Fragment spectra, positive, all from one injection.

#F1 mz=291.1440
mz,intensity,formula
87.0443,782,C4H7O2+
101.0599,999,C5H9O2+
105.0546,41,C4H9O3+
119.0705,673,C5H11O3+
145.1015,38,
155.0705,210,C8H11O3+
157.1013,39,
171.1171,41,
173.0811,90,C8H13O4+
185.1325,40,
231.1010,33,
231.1377,35,
245.1534,39,
273.1483,49,
Interpretation: Likely formula C13H22O7 ([M+H]+, ion C13H23O7+). Estimated probability 0.98. RT 6.2 min.

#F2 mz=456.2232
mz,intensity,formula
99.0443,999,C5H7O2+
297.1490,538,C19H21O3+
301.1435,483,
343.1552,791,C20H23O5+
347.1497,470,C19H23O6+
357.1707,510,C21H25O5+ (loss of CH9NO4)
361.1667,510,
371.1494,563,C21H23O6+ (loss of CH11NO3)
389.1617,682,C21H25O7+ (loss of CH9NO2)
403.1759,726,C22H27O7+ (loss of 2 H2O + NH3)
407.1779,494,
421.1451,501,
421.1928,984,
439.2076,503,
Interpretation: Likely formula C22H30O9 ([M+NH4]+, ion C22H34NO9+). Estimated probability 0.96. RT 6.3 min.

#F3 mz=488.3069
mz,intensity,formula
81.0701,176,C6H9+
87.0442,132,C4H7O2+
89.0599,481,C4H9O2+
99.0806,400,C6H11O+
117.0547,999,C5H9O3+
133.0861,278,C6H13O3+
143.1069,242,C8H15O2+
161.0812,63,C7H13O4+
177.1122,75,C8H17O4+
187.1331,236,C10H19O3+
223.1174,54,C9H19O6+
239.1495,36,
447.3467,46,
471.2801,143,C21H43O11+ (loss of NH3)
Interpretation: Likely formula C21H42O11 ([M+NH4]+, ion C21H46NO11+). Estimated probability 0.98. RT 5.8 min.

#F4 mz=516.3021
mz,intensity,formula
87.0443,22,
89.0599,52,C4H9O2+
99.0443,23,
101.0599,524,C5H9O2+
117.0548,999,C5H9O3+
133.0858,32,
161.0813,119,C7H13O4+
447.3472,21,
516.3074,43,C22H46NO12+ precursor
Interpretation: Likely formula C22H42O12 ([M+NH4]+, ion C22H46NO12+). Class: Carboxylic acids and derivatives. Estimated probability 0.97. RT 6.2 min.
Chance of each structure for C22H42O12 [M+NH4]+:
  6% CCOC(=O)CCOCCOCCOCCOCCOCCOCCOCCOCC(=O)OC
  5% COC(=O)COCCOCCOCCOCCOCCOCCOCCOCCOCC(C)=O (in silico)
  3% COC(=O)CCCOCCOCCOCCOCCOCCOCCOCCOCC(=O)OC (in silico)
  86% not listed

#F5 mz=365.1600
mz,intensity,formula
89.0599,370,C4H9O2+
213.1275,302,C15H17O+
227.1075,260,C15H15O2+
241.1220,360,C16H17O2+
255.1371,286,
259.1332,291,C16H19O3+
273.1485,259,C17H21O3+ (loss of C2H4O4)
283.1330,258,C18H19O3+ (loss of CH6O4)
287.1282,360,C17H19O4+ (loss of C2H6O3)
301.1437,472,C18H21O4+ (loss of CH2O2 + H2O)
319.1546,400,C18H23O5+ (loss of CH2O2)
329.1389,363,C19H21O5+ (loss of 2 H2O)
347.1497,530,C19H23O6+ (loss of H2O)
365.1597,999,C19H25O7+ precursor
Interpretation: Composition C19H25O7+; not identified further. Estimated probability 1.00. RT 5.7 min.

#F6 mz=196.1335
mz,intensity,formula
81.0701,55,C6H9+
91.0542,24,
95.0855,57,C7H11+
107.0858,25,
113.9641,120,
128.1183,151,
131.9746,34,
136.0756,151,C8H10NO+ (loss of C3H8O)
150.0914,98,C9H12NO+ (loss of C2H6O)
160.1206,29,
164.0709,200,
164.1071,134,C10H14NO+ (loss of CH4O)
178.1225,848,C11H16NO+ (loss of H2O)
196.1335,999,C11H18NO2+ precursor
Interpretation: Composition C11H18NO2+; not identified further. Estimated probability 1.00. RT 6.0 min.

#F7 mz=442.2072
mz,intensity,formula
89.0599,663,C4H9O2+
283.1328,411,C18H19O3+
287.1276,398,
301.1429,458,C18H21O4+
329.1384,676,C19H21O5+
343.1540,576,C20H23O5+ (loss of CH9NO4)
347.1492,547,C19H23O6+ (loss of C2H9NO3)
361.1662,560,C20H25O6+ (loss of CH7NO3)
375.1436,479,C20H23O7+ (loss of CH9NO2)
379.1785,402,
389.1581,630,
393.1563,470,C20H25O8+ (loss of CH7NO)
407.1722,999,C21H27O8+ (loss of H2O + NH3)
425.1839,626,
Interpretation: Likely formula C21H28O9 ([M+NH4]+, ion C21H32NO9+). Estimated probability 0.98. RT 5.8 min.

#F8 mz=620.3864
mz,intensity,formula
81.0702,63,C6H9+
87.0443,94,C4H7O2+
89.0599,504,C4H9O2+
99.0806,232,C6H11O+
117.0548,999,C5H9O3+
131.0703,25,
133.0861,411,C6H13O3+
143.1069,69,C8H15O2+
161.0811,94,C7H13O4+
177.1125,93,C8H17O4+
187.1331,57,C10H19O3+
239.1493,44,C10H23O6+
267.1444,30,
603.3595,65,C27H55O14+ (loss of NH3)
Interpretation: Likely formula C27H54O14 ([M+NH4]+, ion C27H58NO14+). Estimated probability 0.99. RT 6.1 min.

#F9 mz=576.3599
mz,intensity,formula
81.0702,62,C6H9+
87.0443,82,C4H7O2+
89.0599,490,C4H9O2+
99.0806,264,C6H11O+
103.0756,24,
117.0548,999,C5H9O3+
133.0862,334,C6H13O3+
143.1069,79,C8H15O2+
161.0812,92,C7H13O4+
177.1125,97,C8H17O4+
187.1331,42,C10H19O3+
195.1229,28,
267.1440,35,
559.3339,79,C25H51O13+ (loss of NH3)
Interpretation: Likely formula C25H50O13 ([M+NH4]+, ion C25H54NO13+). Estimated probability 0.99. RT 6.0 min.

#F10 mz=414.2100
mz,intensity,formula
89.0598,951,C4H9O2+
103.0755,682,C5H11O2+
117.0911,502,C6H13O2+
147.1016,551,C7H15O3+
301.1432,469,C18H21O4+
315.1581,439,C19H23O4+ (loss of CH9NO4)
319.1543,440,C18H23O5+ (loss of C2H9NO3)
333.1327,420,C18H21O6+ (loss of C2H11NO2)
333.1698,536,C19H25O5+ (loss of CH7NO3)
347.1494,448,C19H23O6+ (loss of CH9NO2)
351.1437,465,C18H23O7+ (loss of C2H9NO)
361.1650,682,C20H25O6+ (loss of 2 H2O + NH3)
379.1370,605,
379.1762,999,C20H27O7+ (loss of H2O + NH3)
Interpretation: Likely formula C20H28O8 ([M+NH4]+, ion C20H32NO8+). Estimated probability 0.94. RT 5.8 min.

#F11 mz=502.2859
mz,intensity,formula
87.0442,439,C4H7O2+
89.0599,58,C4H9O2+
99.0441,588,C5H7O2+
115.0758,25,
117.0547,999,C5H9O3+
127.0755,50,C7H11O2+
131.0704,249,C6H11O3+
133.0861,49,C6H13O3+
161.0811,104,C7H13O4+
175.0969,70,C8H15O4+
209.2016,26,
447.3469,28,
449.1829,24,
502.2922,62,C21H44NO12+ precursor
Interpretation: Likely formula C21H40O12 ([M+NH4]+, ion C21H44NO12+). Estimated probability 0.97. RT 5.8 min.
Chance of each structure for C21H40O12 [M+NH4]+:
  28% COC(=O)CCOCCOCCOCCOCCOCCOCCOCCOCCC(=O)O
  14% COC(=O)CCOCCOCCOCCOCCOCCOCCOCCOCC(=O)OC
  6% CC(=O)OCCOCCOCCOCCOCCOCCOCCOCCOCCC(=O)O
  52% not listed

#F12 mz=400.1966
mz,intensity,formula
89.0600,406,C4H9O2+
241.1222,306,C16H17O2+
259.1333,360,C16H19O3+
287.1279,413,C17H19O4+
301.1434,415,C18H21O4+ (loss of CH9NO4)
305.1384,498,C17H21O5+ (loss of C2H9NO3)
315.1223,304,C18H19O5+ (loss of CH11NO3)
319.1541,662,C18H23O5+ (loss of CH7NO3)
333.1332,449,C18H21O6+ (loss of CH9NO2)
337.1646,399,C18H25O6+ (loss of CH5NO2)
347.1491,632,C19H23O6+ (loss of 2 H2O + NH3)
351.1442,363,C18H23O7+ (loss of CH7NO)
365.1598,999,C19H25O7+ (loss of H2O + NH3)
383.1705,505,C19H27O8+ (loss of NH3)
Interpretation: Likely formula C19H26O8 ([M+NH4]+, ion C19H30NO8+). Estimated probability 0.96. RT 6.0 min.

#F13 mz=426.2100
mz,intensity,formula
99.0442,999,C5H7O2+
313.1437,266,C19H21O4+
317.1390,234,C18H21O5+
327.1597,261,C20H23O4+ (loss of CH9NO4)
331.1547,306,C19H23O5+ (loss of C2H9NO3)
345.1705,465,C20H25O5+ (loss of CH7NO3)
349.1665,216,C19H25O6+ (loss of C2H7NO2)
359.1501,236,C20H23O6+ (loss of CH9NO2)
363.1418,239,
373.1648,445,C21H25O6+ (loss of 2 H2O + NH3)
391.1368,322,
391.1761,797,C21H27O7+ (loss of H2O + NH3)
409.1469,239,
409.1869,330,C21H29O8+ (loss of NH3)
Interpretation: Likely formula C21H28O8 ([M+NH4]+, ion C21H32NO8+). Estimated probability 0.97. RT 5.9 min.

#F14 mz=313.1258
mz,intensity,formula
93.0700,9,
95.0856,9,
127.0368,25,C4H8NaO3+
175.1122,11,
189.0916,10,
203.1068,12,
209.0789,370,C9H14NaO4+
209.9741,14,
212.1757,11,
213.0737,209,C8H14NaO5+
217.1226,13,
249.1497,10,
263.1290,10,
313.1258,999,C13H22NaO7+ precursor
Interpretation: Likely formula C13H22O7 ([M+Na]+, ion C13H22NaO7+). Estimated probability 0.90. RT 6.2 min.
Chance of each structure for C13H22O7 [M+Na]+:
  11% COC(=O)CC(C)OC(=O)CC(C)OC(=O)CC(C)O
  89% not listed

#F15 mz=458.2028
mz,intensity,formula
81.0702,217,C6H9+
87.0443,656,C4H7O2+
89.0599,999,C4H9O2+
99.0807,222,C6H11O+
127.0756,433,C7H11O2+
133.0862,890,C6H13O3+
345.1334,280,C19H21O6+
363.1447,272,C19H23O7+ (loss of C2H9NO3)
377.1615,219,C20H25O7+ (loss of CH7NO3)
391.1359,245,
405.1489,231,
409.1464,219,
423.1614,384,
440.2587,228,
Interpretation: Likely formula C21H28O10 ([M+NH4]+, ion C21H32NO10+). Estimated probability 0.97. RT 6.0 min.

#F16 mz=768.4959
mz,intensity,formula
81.0702,86,C6H9+
87.0442,189,C4H7O2+
89.0598,999,C4H9O2+
99.0805,187,C6H11O+
113.0960,31,
131.0705,52,C6H11O3+
133.0860,717,C6H13O3+
143.1068,109,C8H15O2+
175.0971,29,
177.1125,156,C8H17O4+
187.1331,72,C10H19O3+
231.1599,27,
447.3470,29,
751.4734,40,
Interpretation: Likely formula C34H70O17 ([M+NH4]+, ion C34H74NO17+). Class: Organooxygen compounds. Estimated probability 0.92. RT 5.8 min.
Chance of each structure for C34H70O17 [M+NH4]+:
  7% CCC(CO)(COCCOCCOCCOCCOCCOCCOCCO)COCCOCCOCCOCCOCCOCCOCCO (in silico)
  4% CCC(COCCOCCOCCOCCO)(COCCOCCOCCOCCOCCO)COCCOCCOCCOCCOCCO (in silico)
  89% not listed

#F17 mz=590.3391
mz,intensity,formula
87.0443,552,C4H7O2+
89.0599,397,C4H9O2+
95.0493,60,C6H7O+
99.0443,452,C5H7O2+
101.0595,92,C5H9O2+
115.0757,59,C6H11O2+
117.0548,999,C5H9O3+
127.0755,357,C7H11O2+
131.0705,214,C6H11O3+
133.0861,238,C6H13O3+
161.0809,117,C7H13O4+
175.0965,58,C8H15O4+
177.1128,99,C8H17O4+
201.1120,99,C10H17O4+
Interpretation: Likely formula C25H48O14 ([M+NH4]+, ion C25H52NO14+). Class: Carboxylic acids and derivatives. Estimated probability 0.91. RT 6.1 min.
Chance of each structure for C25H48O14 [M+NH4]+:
  25% COC(=O)CCOCCOCCOCCOCCOCCOCCOCCOCCOCCOCCC(=O)O
  5% CC(=O)OCCOCCOCCOCCOCCOCCOCCOCCOCCOCCOCCC(=O)O
  3% COC(=O)CCOCCOCCOCCOCCOCCOCCOCCOCCOCCOCC(=O)OC
  67% not listed

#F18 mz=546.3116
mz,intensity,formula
87.0443,461,C4H7O2+
89.0600,157,C4H9O2+
99.0443,493,C5H7O2+
101.0600,40,C5H9O2+
109.0652,34,
115.0756,87,C6H11O2+
117.0548,999,C5H9O3+
127.0759,39,
131.0705,218,C6H11O3+
133.0864,115,C6H13O3+
143.0706,33,
161.0813,113,C7H13O4+
175.0972,58,C8H15O4+
546.3087,64,C23H48NO13+ precursor
Interpretation: Likely formula C23H44O13 ([M+NH4]+, ion C23H48NO13+). Class: Carboxylic acids and derivatives. Estimated probability 0.97. RT 5.9 min.
Chance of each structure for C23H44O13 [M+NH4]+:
  18% COC(=O)CCOCCOCCOCCOCCOCCOCCOCCOCCOCCC(=O)O
  6% COC(=O)CCOCCOCCOCCOCCOCCOCCOCCOCCOCC(=O)OC
  76% not listed

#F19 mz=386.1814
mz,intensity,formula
101.0598,273,C5H9O2+
245.1175,275,C15H17O3+
259.1331,277,C16H19O3+
273.1119,325,C16H17O4+
287.1277,310,C17H19O4+ (loss of CH9NO4)
291.1225,356,C16H19O5+ (loss of C2H9NO3)
305.1379,598,C17H21O5+ (loss of CH7NO3)
319.1167,283,C17H19O6+ (loss of CH9NO2)
323.1494,541,C17H23O6+ (loss of CH5NO2)
333.1328,488,C18H21O6+ (loss of 2 H2O + NH3)
333.1700,308,
351.1437,999,C18H23O7+ (loss of H2O + NH3)
351.1812,301,
369.1542,561,C18H25O8+ (loss of NH3)
Interpretation: Likely formula C18H24O8 ([M+NH4]+, ion C18H28NO8+). Estimated probability 0.98. RT 5.7 min.

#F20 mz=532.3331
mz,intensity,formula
81.0702,230,C6H9+
87.0443,207,C4H7O2+
89.0599,943,C4H9O2+
99.0806,380,C6H11O+
117.0548,999,C5H9O3+
133.0862,891,C6H13O3+
143.1070,361,C8H15O2+
161.0813,149,C7H13O4+
177.1125,158,C8H17O4+
179.0919,66,C7H15O5+
187.1332,206,C10H19O3+
231.1595,107,C12H23O4+
447.3469,52,
515.3069,159,C23H47O12+ (loss of NH3)
Interpretation: Likely formula C23H46O12 ([M+NH4]+, ion C23H50NO12+). Estimated probability 0.99. RT 5.9 min.

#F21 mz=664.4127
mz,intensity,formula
81.0701,136,C6H9+
87.0443,192,C4H7O2+
89.0599,999,C4H9O2+
99.0806,206,C6H11O+
113.0962,51,C7H13O+
117.0548,619,C5H9O3+
131.0708,41,C6H11O3+
133.0862,740,C6H13O3+
143.1068,128,C8H15O2+
161.0812,58,C7H13O4+
171.1023,50,C9H15O3+
177.1124,181,C8H17O4+
187.1333,97,C10H19O3+
231.1593,43,C12H23O4+
Interpretation: Likely formula C29H58O15 ([M+NH4]+, ion C29H62NO15+). Estimated probability 0.91. RT 6.3 min.

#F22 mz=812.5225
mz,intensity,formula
81.0701,76,C6H9+
87.0442,214,C4H7O2+
89.0598,999,C4H9O2+
99.0805,160,C6H11O+
107.0702,29,
113.0965,31,
131.0704,57,C6H11O3+
133.0861,727,C6H13O3+
143.1070,83,C8H15O2+
175.0966,26,
177.1125,173,C8H17O4+
187.1328,72,C10H19O3+
221.1394,26,
231.1590,37,
Interpretation: Likely formula C36H74O18 ([M+NH4]+, ion C36H78NO18+). Class: Organooxygen compounds. Estimated probability 0.91. RT 5.9 min.
Chance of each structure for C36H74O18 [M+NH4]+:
  30% CCC(COCCOCCOCCOCCOCCO)(COCCOCCOCCOCCOCCO)COCCOCCOCCOCCOCCO
  5% CCC(COCCOCCOCCOCCO)(COCCOCCOCCOCCO)COCCOCCOCCOCCOCCOCCOCCO (in silico)
  4% CCC(CO)(COCCOCCOCCOCCOCCOCCOCCO)COCCOCCOCCOCCOCCOCCOCCOCCO (in silico)
  61% not listed

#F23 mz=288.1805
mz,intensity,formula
96.0809,316,C6H10N+
99.0441,120,C5H7O2+
111.0441,115,C6H7O2+
114.0915,999,C6H12NO+
129.0912,195,C7H13O2+
133.1013,79,C10H13+
146.1178,111,C7H16NO2+
206.1178,267,C12H16NO2+ (loss of C2H10O3)
221.1179,97,C13H17O3+ (loss of CH9NO2)
224.1287,416,C12H18NO3+ (loss of C2H8O2)
228.1595,146,C12H22NO3+ (loss of C2H4O2)
235.1330,77,C14H19O3+ (loss of 2 H2O + NH3)
253.1428,110,C14H21O4+ (loss of H2O + NH3)
256.1545,392,C13H22NO4+ (loss of CH4O)
Interpretation: Composition C14H26NO5+; not identified further. Estimated probability 1.00. RT 6.1 min.

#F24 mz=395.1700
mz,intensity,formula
157.1014,338,C12H13+
183.1174,362,C14H15+
215.1075,361,C14H15O2+
229.1224,384,C15H17O2+
257.1175,376,C16H17O3+
271.1333,488,C17H19O3+
299.1281,459,C18H19O4+ (loss of C2H8O4)
313.1431,499,C19H21O4+ (loss of CH6O4)
317.1393,431,C18H21O5+ (loss of C2H6O3)
331.1551,560,C19H23O5+ (loss of CH2O2 + H2O)
359.1496,449,C20H23O6+ (loss of 2 H2O)
363.1476,342,
377.1585,621,C20H25O7+ (loss of H2O)
395.1695,999,C20H27O8+ precursor
Interpretation: Composition C20H27O8+; not identified further. Estimated probability 1.00. RT 5.7 min.

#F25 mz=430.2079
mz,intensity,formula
271.1331,426,C17H19O3+
275.1282,403,
289.1434,506,C17H21O4+
299.1276,455,C18H19O4+
303.1224,414,C17H19O5+
317.1384,661,C18H21O5+
335.1492,742,C18H23O6+ (loss of C2H9NO3)
345.1335,420,C19H21O6+ (loss of CH11NO3)
349.1651,588,C19H25O6+ (loss of CH7NO3)
363.1440,779,C19H23O7+ (loss of CH9NO2)
367.1774,428,
377.1599,571,C20H25O7+ (loss of 2 H2O + NH3)
381.1560,619,C19H25O8+ (loss of CH7NO)
395.1711,999,C20H27O8+ (loss of H2O + NH3)
Interpretation: Likely formula C20H28O9 ([M+NH4]+, ion C20H32NO9+). Estimated probability 0.96. RT 6.3 min.

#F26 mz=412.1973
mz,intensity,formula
271.1333,332,C17H19O3+
285.1489,313,C18H21O3+
299.1278,382,C18H19O4+
313.1439,307,C19H21O4+ (loss of CH9NO4)
317.1385,444,C18H21O5+ (loss of C2H9NO3)
331.1545,572,C19H23O5+ (loss of CH7NO3)
345.1333,315,C19H21O6+ (loss of CH9NO2)
345.1707,281,
349.1650,436,C19H25O6+ (loss of CH5NO2)
359.1489,442,C20H23O6+ (loss of 2 H2O + NH3)
363.1443,306,C19H23O7+ (loss of CH7NO)
377.1595,999,C20H25O7+ (loss of H2O + NH3)
377.1989,297,
395.1711,724,C20H27O8+ (loss of NH3)
Interpretation: Likely formula C20H26O8 ([M+NH4]+, ion C20H30NO8+). Estimated probability 0.95. RT 6.1 min.

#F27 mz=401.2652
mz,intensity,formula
100.1122,245,C6H14N+
111.0442,153,C6H7O2+
114.0915,688,C6H12NO+
128.0708,85,C6H10NO2+
129.0912,84,C7H13O2+
146.1179,113,C7H16NO2+
182.1543,213,C11H20NO+
210.1492,900,C12H20NO2+
228.1598,139,C12H22NO3+
242.1754,999,C13H24NO3+
259.2018,153,C13H27N2O3+
337.2124,227,C18H29N2O4+ (loss of C2H8O2)
369.2394,390,C19H33N2O5+ (loss of CH4O)
401.2614,350,C20H37N2O6+ precursor
Interpretation: Likely formula C20H36N2O6 ([M+H]+, ion C20H37N2O6+). Class: Fatty Acyls. Estimated probability 0.96. RT 6.3 min.
Chance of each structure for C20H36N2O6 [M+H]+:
  24% COC(=O)CCCCC(=O)NCCCCCCNC(=O)CCCCC(=O)OC
  3% O=C(O)CCCCCC(=O)NCCCCCCNC(=O)CCCCCC(=O)O
  73% not listed

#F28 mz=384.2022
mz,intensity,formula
117.0912,407,C6H13O2+
131.0706,870,C6H11O3+
271.1335,370,C17H19O3+
285.1487,303,C18H21O3+ (loss of CH9NO4)
289.1436,430,C17H21O4+ (loss of C2H9NO3)
303.1593,685,C18H23O4+ (loss of CH7NO3)
317.1389,338,C18H21O5+ (loss of CH9NO2)
321.1334,278,C17H21O6+ (loss of C2H9NO)
321.1704,479,C18H25O5+ (loss of CH5NO2)
331.1543,601,C19H23O5+ (loss of 2 H2O + NH3)
349.1283,438,
349.1654,999,C19H25O6+ (loss of H2O + NH3)
367.1381,350,
367.1763,592,C19H27O7+ (loss of NH3)
Interpretation: Likely formula C19H26O7 ([M+NH4]+, ion C19H30NO7+). Estimated probability 0.96. RT 6.1 min.

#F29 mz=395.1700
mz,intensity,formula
171.1172,229,C13H15+
211.1132,218,
229.1231,204,C15H17O2+
243.1383,210,C16H19O2+
271.1333,314,C17H19O3+
285.1491,216,C18H21O3+
289.1432,213,C17H21O4+
297.1849,331,
299.1279,292,C18H19O4+ (loss of C2H8O4)
317.1388,324,C18H21O5+ (loss of C2H6O3)
331.1602,204,
363.1490,315,
377.1586,382,C20H25O7+ (loss of H2O)
395.1723,999,C20H27O8+ precursor
Interpretation: Composition C20H27O8+; not identified further. Estimated probability 0.99. RT 6.1 min.

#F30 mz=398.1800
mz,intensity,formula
89.0599,446,C4H9O2+
229.1227,306,C15H17O2+
285.1123,333,C17H17O4+
303.1224,404,C17H19O5+ (loss of C2H9NO3)
317.1382,646,C18H21O5+ (loss of CH7NO3)
317.1754,375,
331.1175,345,C18H19O6+ (loss of CH9NO2)
335.1489,670,C18H23O6+ (loss of CH5NO2)
345.1330,470,C19H21O6+ (loss of 2 H2O + NH3)
345.1703,551,
349.1284,303,C18H21O7+ (loss of CH7NO)
363.1436,999,C19H23O7+ (loss of H2O + NH3)
363.1814,660,
381.1541,784,C19H25O8+ (loss of NH3)
Interpretation: Likely formula C19H24O8 ([M+NH4]+, ion C19H28NO8+). Estimated probability 0.97. RT 5.9 min.

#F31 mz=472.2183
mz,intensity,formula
87.0443,237,C4H7O2+
89.0599,999,C4H9O2+
133.0861,652,C6H13O3+
177.1126,134,C8H17O4+
299.1280,147,
313.1430,121,C19H21O4+
331.1543,120,C19H23O5+
359.1492,209,C20H23O6+
377.1614,161,C20H25O7+ (loss of C2H9NO3)
391.1792,162,
405.1537,202,C21H25O8+ (loss of CH9NO2)
419.1682,156,
437.1823,243,C22H29O9+ (loss of H2O + NH3)
447.3463,155,
Interpretation: Likely formula C22H30O10 ([M+NH4]+, ion C22H34NO10+). Estimated probability 0.93. RT 6.2 min.

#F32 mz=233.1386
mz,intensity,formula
83.0493,144,C5H7O+
97.0649,122,C6H9O+
101.0599,88,C5H9O2+
111.0442,999,C6H7O2+
115.0755,754,C6H11O2+
129.0547,468,C6H9O3+
143.0704,839,C7H11O3+ (loss of C4H10O2)
145.1013,48,
151.0755,46,C9H11O2+ (loss of C2H10O3)
159.1170,68,
161.0811,952,C7H13O4+ (loss of C4H8O)
173.0965,48,
173.1325,45,
187.1121,42,
Interpretation: Likely formula C11H20O5 ([M+H]+, ion C11H21O5+). Class: Hydroxy acids and derivatives. Estimated probability 0.98. RT 5.7 min.
Chance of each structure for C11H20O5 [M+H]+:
  15% 6-O-(4-hydroxybutyl) 1-O-methyl hexanedioate, COC(=O)CCCCC(=O)OCCCCO
  9% 7-(4-hydroxybutoxy)-7-oxoheptanoic acid, O=C(O)CCCCCC(=O)OCCCCO
  4% 7-(3-hydroxybutoxy)-7-oxoheptanoic acid, CC(O)CCOC(=O)CCCCCC(=O)O
  72% not listed

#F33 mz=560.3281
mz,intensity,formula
89.0599,36,
99.0442,29,
101.0599,529,C5H9O2+
117.0548,999,C5H9O3+
117.0912,21,
133.0862,24,
161.0812,107,C7H13O4+
560.3333,37,C24H50NO13+ precursor
Interpretation: Likely formula C24H46O13 ([M+NH4]+, ion C24H50NO13+). Class: Carboxylic acids and derivatives. Estimated probability 0.99. RT 6.4 min.
Chance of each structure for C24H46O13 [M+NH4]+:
  10% CCOC(=O)CCOCCOCCOCCOCCOCCOCCOCCOCCOCC(=O)OC
  4% COC(=O)CCCOCCOCCOCCOCCOCCOCCOCCOCCOCC(=O)OC (in silico)
  3% COC(=O)COCCOCCOCCOCCOCCOCCOCCOCCOCCOCC(C)=O (in silico)
  83% not listed

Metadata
Source given for the study: environmental samples
MS platform: Q Exactive
Setting: coral reef, Moorea
Extract: solid-phase extraction (PPL)
Material: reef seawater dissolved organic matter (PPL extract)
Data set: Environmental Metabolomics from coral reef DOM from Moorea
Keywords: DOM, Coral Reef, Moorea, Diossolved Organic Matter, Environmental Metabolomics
